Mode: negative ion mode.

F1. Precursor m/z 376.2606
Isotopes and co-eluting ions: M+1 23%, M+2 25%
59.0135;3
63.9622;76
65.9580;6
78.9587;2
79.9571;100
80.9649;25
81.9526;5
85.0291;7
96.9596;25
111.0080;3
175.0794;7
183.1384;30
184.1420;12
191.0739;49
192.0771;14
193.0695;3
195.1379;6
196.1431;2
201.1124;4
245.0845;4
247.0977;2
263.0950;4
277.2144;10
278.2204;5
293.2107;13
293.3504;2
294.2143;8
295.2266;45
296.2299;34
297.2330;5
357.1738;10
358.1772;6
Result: No annotation. Retention 4.9 min. CE 30.

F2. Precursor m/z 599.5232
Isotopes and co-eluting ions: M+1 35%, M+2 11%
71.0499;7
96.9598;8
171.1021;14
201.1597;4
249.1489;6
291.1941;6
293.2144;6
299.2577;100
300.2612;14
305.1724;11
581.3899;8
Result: The ion is C36H71O6-. (p = 0.97). Retention 4.9 min. CE 30.
Assigned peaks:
71.0499: C4H7O-
171.1021: C9H15O3-
249.1489: C15H21O3-
299.2577: C18H35O3-

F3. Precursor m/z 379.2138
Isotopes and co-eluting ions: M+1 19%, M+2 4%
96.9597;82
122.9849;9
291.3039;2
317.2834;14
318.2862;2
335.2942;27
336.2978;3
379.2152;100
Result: Likely formula C18H36O6S ([M-H]-, ion C18H35O6S-). (p = 0.98). Retention 4.9 min. CE 30.
Assigned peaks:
96.9597: HO4S-
379.2152: C18H35O6S- (precursor)
Chance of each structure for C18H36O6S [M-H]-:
10-sulfooxyoctadecanoic acid, CCCCCCCCC(CCCCCCCCC(=O)O)OS(=O)(=O)O: 12%
9-sulfooxyoctadecanoic acid, CCCCCCCCCC(CCCCCCCC(=O)O)OS(=O)(=O)O: 9%
CCCCCCC(CCCCCCCCCCC(=O)O)OS(=O)(=O)O (in silico): 4%
none of these: 75%

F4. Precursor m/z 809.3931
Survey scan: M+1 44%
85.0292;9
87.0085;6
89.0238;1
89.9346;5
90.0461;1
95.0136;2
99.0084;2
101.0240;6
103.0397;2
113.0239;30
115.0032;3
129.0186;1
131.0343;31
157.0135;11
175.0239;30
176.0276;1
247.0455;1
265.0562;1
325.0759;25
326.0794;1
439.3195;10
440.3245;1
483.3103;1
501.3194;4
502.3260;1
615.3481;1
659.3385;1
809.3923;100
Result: Likely formula C41H62O16 ([M-H]-, ion C41H61O16-). (p = 0.99). Retention 4.9 min. CE 30.
Assigned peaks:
85.0292: C4H5O2-
87.0085: C3H3O3-
95.0136: C5H3O2-
99.0084: C4H3O3-
101.0240: C4H5O3-
103.0397: C4H7O3-
113.0239: C5H5O3-
115.0032: C4H3O4-
131.0343: C5H7O4-
157.0135: C6H5O5-
175.0239: C6H7O6-
325.0759: C11H17O11-
439.3195: C29H43O3-
501.3194: C30H45O6-
809.3923: C41H61O16- (precursor)

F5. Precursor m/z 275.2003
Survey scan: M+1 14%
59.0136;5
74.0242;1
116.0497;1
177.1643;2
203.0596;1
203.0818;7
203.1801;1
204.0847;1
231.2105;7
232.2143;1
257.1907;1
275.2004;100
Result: The ion is C18H27O2-. May be an in-source fragment. (p = 0.99). Retention 4.9 min. CE 30.
Assigned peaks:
59.0136: C2H3O2-
177.1643: C13H21- (loss of C5H6O2)
203.1801: C15H23- (loss of C3H4O2)
231.2105: C17H27- (loss of CO2)
257.1907: C18H25O- (loss of H2O)
275.2004: C18H27O2- (precursor)

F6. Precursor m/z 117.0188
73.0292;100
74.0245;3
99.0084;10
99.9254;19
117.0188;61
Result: Likely formula C4H6O4 ([M-H]-, ion C4H5O4-). (p = 0.98). Retention 5.0 min. CE 30.
Assigned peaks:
73.0292: C3H5O2- (loss of CO2)
99.0084: C4H3O3- (loss of H2O)
117.0188: C4H5O4- (precursor)
Chance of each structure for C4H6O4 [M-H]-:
Succinic acid, O=C(O)CCC(=O)O: 38%
none of these: 62%

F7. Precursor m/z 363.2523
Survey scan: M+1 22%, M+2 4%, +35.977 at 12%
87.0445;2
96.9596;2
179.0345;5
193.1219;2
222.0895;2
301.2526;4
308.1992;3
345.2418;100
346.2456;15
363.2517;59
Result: Likely formula C22H36O4 ([M-H]-, ion C22H35O4-). (p = 0.97). Retention 4.9 min. CE 30.
Assigned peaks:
179.0345: C9H7O4-
301.2526: C21H33O- (loss of CH2O3)
345.2418: C22H33O3- (loss of H2O)
363.2517: C22H35O4- (precursor)
Chance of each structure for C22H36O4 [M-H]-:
16,16-dimethyl Prostaglandin A1, CCCCC(C)(C)C(O)C=CC1C=CC(=O)C1CCCCCCC(=O)O: 19%
none of these: 81%

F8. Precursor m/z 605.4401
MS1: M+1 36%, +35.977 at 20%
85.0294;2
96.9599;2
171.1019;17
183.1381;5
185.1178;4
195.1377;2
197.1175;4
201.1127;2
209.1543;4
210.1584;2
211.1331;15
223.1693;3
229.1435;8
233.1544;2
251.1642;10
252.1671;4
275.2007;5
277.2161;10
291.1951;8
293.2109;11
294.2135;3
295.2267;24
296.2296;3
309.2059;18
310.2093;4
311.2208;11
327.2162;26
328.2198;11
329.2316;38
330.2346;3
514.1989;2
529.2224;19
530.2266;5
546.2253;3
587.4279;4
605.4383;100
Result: Ion formula probably C36H61O7-. (p = 0.56). Retention 5.0 min. CE 30.
Assigned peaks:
85.0294: C4H5O2-
171.1019: C9H15O3-
183.1381: C11H19O2-
185.1178: C10H17O3-
195.1377: C12H19O2-
197.1175: C11H17O3-
201.1127: C10H17O4-
209.1543: C13H21O2-
211.1331: C12H19O3-
223.1693: C14H23O2-
229.1435: C12H21O4-
233.1544: C15H21O2-
251.1642: C15H23O3-
275.2007: C18H27O2-
277.2161: C18H29O2-
291.1951: C18H27O3-
293.2109: C18H29O3-
295.2267: C18H31O3-
309.2059: C18H29O4-
311.2208: C18H31O4-
327.2162: C18H31O5-
329.2316: C18H33O5-
587.4279: C36H59O6- (loss of H2O)
605.4383: C36H61O7- (precursor)

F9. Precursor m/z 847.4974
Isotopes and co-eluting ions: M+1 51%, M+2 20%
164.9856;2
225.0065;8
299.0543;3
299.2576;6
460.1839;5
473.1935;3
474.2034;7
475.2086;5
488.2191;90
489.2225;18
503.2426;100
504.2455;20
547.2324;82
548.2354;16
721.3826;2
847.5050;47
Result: Unassigned. Retention 4.9 min. CE 30.

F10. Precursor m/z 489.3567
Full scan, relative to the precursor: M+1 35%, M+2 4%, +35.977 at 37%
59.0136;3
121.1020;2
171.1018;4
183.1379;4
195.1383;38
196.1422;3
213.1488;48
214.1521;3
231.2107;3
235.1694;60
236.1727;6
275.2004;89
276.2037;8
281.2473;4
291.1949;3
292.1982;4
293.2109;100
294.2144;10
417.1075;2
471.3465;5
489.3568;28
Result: The ion is C30H49O5-. (p = 0.98). Retention 5.0 min. CE 30.
Assigned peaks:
183.1379: C11H19O2-
195.1383: C12H19O2-
213.1488: C12H21O3-
235.1694: C15H23O2-
275.2004: C18H27O2-
293.2109: C18H29O3-
471.3465: C30H47O4- (loss of H2O)
489.3568: C30H49O5- (precursor)

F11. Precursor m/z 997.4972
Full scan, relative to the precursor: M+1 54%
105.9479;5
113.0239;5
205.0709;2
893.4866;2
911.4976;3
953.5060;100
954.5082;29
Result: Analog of 3-(4'O-Malonyl)Rha(1-2)Gal(1-2)GluA-Soyasaponenol B( NMR) (CC1OC(OC2C(OC3C(OC4CCC5(C)C(CCC6(C)C5CC=C5C7CC(C)(C)CC(O)C7(C)CCC56C)C4(C)CO)OC(C(=O)O)C(O)C3O)OC(CO)C(O)C2O)C(O)C(O)C1OC(=O)CC(=O)O); mass difference -30.0106, -CH2O. Ion C50H77O20-, neutral C50H78O20. The formula is firmer than the structure. Retention 5.0 min. CE 30.
Assigned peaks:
113.0239: C5H5O3-
205.0709: C8H13O6-
893.4866: C47H73O16-
911.4976: C47H75O17- (loss of C3H2O3)
953.5060: C49H77O18- (loss of CO2)

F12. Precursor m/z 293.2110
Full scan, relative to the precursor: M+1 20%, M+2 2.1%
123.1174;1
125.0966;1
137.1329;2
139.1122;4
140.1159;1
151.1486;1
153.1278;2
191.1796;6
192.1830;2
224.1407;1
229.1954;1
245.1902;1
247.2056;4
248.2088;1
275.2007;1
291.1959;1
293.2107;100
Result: The ion is C18H29O3-. Class: Fatty Acyls. (p = 1.00). Retention 5.0 min. CE 30.
Assigned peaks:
123.1174: C9H15-
125.0966: C8H13O-
137.1329: C10H17-
139.1122: C9H15O-
151.1486: C11H19-
153.1278: C10H17O-
191.1796: C14H23-
224.1407: C13H20O3-•
229.1954: C17H25- (loss of CH2O2 + H2O)
245.1902: C17H25O- (loss of CH4O2)
247.2056: C17H27O- (loss of CH2O2)
275.2007: C18H27O2- (loss of H2O)
293.2107: C18H29O3- (precursor)

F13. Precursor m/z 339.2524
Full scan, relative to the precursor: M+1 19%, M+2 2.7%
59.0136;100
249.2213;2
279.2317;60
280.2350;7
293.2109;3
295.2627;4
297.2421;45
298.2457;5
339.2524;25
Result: The ion is C20H35O4-. (p = 1.00). Retention 4.9 min. CE 30.
Assigned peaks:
59.0136: C2H3O2-
279.2317: C18H31O2- (loss of C2H4O2)
295.2627: C19H35O2- (loss of CO2)
297.2421: C18H33O3- (loss of C2H2O)
339.2524: C20H35O4- (precursor)

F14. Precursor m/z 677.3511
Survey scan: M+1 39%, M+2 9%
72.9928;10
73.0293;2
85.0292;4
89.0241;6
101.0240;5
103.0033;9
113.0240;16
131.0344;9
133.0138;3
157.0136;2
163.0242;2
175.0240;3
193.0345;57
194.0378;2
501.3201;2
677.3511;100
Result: Formula C36H54O12, ion [M-H]-. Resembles Medicagenic acid 3-O-b-D-glucuronide (OC(=O)C1(C)C(OC2OC(C(=O)O)C(O)C(O)C2O)C(O)CC2(C)C1CCC1(C)C2CC=C2C3CC(C)(C)CCC3(C(=O)O)CCC21C) but not peak for peak; possibly an isomer. Retention 4.9 min. CE 30.
Assigned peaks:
72.9928: C2HO3-
89.0241: C3H5O3-
101.0240: C4H5O3-
113.0240: C5H5O3-
131.0344: C5H7O4-
133.0138: C4H5O5-
157.0136: C6H5O5-
175.0240: C6H7O6-
193.0345: C6H9O7-
677.3511: C36H53O12- (precursor)

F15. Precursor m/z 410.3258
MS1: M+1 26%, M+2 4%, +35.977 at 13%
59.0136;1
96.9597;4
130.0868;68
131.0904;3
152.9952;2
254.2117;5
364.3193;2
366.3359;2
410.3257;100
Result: Likely formula C24H45NO4 ([M-H]-, ion C24H44NO4-). Class: Carboxylic acids and derivatives. (p = 0.98). Retention 4.9 min. CE 30.
Assigned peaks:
130.0868: C6H12NO2-
254.2117: C15H28NO2-
410.3257: C24H44NO4- (precursor)

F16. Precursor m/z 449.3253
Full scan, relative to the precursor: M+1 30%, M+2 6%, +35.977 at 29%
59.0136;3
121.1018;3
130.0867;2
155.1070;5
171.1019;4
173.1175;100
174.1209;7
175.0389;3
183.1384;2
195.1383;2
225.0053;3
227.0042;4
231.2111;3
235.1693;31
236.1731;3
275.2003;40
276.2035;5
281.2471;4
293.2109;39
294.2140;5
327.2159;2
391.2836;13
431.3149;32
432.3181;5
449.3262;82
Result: Likely formula C27H46O5 ([M-H]-, ion C27H45O5-). (p = 0.99). Retention 4.9 min. CE 30.
Assigned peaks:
155.1070: C9H15O2-
173.1175: C9H17O3-
235.1693: C15H23O2-
275.2003: C18H27O2-
281.2471: C18H33O2-
293.2109: C18H29O3-
391.2836: C24H39O4- (loss of C3H6O)
431.3149: C27H43O4- (loss of H2O)
449.3262: C27H45O5- (precursor)

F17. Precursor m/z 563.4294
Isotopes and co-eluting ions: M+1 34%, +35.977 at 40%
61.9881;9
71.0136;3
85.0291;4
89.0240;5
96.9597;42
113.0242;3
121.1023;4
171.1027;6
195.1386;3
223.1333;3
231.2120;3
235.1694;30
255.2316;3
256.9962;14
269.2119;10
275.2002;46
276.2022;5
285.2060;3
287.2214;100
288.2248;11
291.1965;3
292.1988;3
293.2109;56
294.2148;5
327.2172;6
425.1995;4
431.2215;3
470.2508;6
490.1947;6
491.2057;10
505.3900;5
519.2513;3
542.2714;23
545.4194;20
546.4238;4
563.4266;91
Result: The ion is C34H59O6-. (p = 0.99). Retention 5.0 min. CE 30.
Assigned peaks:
89.0240: C3H5O3-
171.1027: C9H15O3-
235.1694: C15H23O2-
269.2119: C16H29O3-
275.2002: C18H27O2-
287.2214: C16H31O4-
293.2109: C18H29O3-
327.2172: C18H31O5-
545.4194: C34H57O5- (loss of H2O)
563.4266: C34H59O6- (precursor)

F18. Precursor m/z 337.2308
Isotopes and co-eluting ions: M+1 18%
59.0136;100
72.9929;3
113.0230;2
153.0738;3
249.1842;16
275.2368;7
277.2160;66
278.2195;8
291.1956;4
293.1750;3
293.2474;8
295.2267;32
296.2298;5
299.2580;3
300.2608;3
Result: No annotation. Retention 4.9 min. CE 30.

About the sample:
Organism: Medicago sativa (alfalfa silage)
Mass spectrometer: Thermo Orbitrap Exploris 120
Sample: material: alfalfa silage; method: negative mode; treatment: no inoculation (water spray control); factor: No inoculation; sample source: CK Silage; chromatography: Reversed phase; Phenomenex Kinetex HILIC (50 x 2.1 mm, 2.6 μm)
Study: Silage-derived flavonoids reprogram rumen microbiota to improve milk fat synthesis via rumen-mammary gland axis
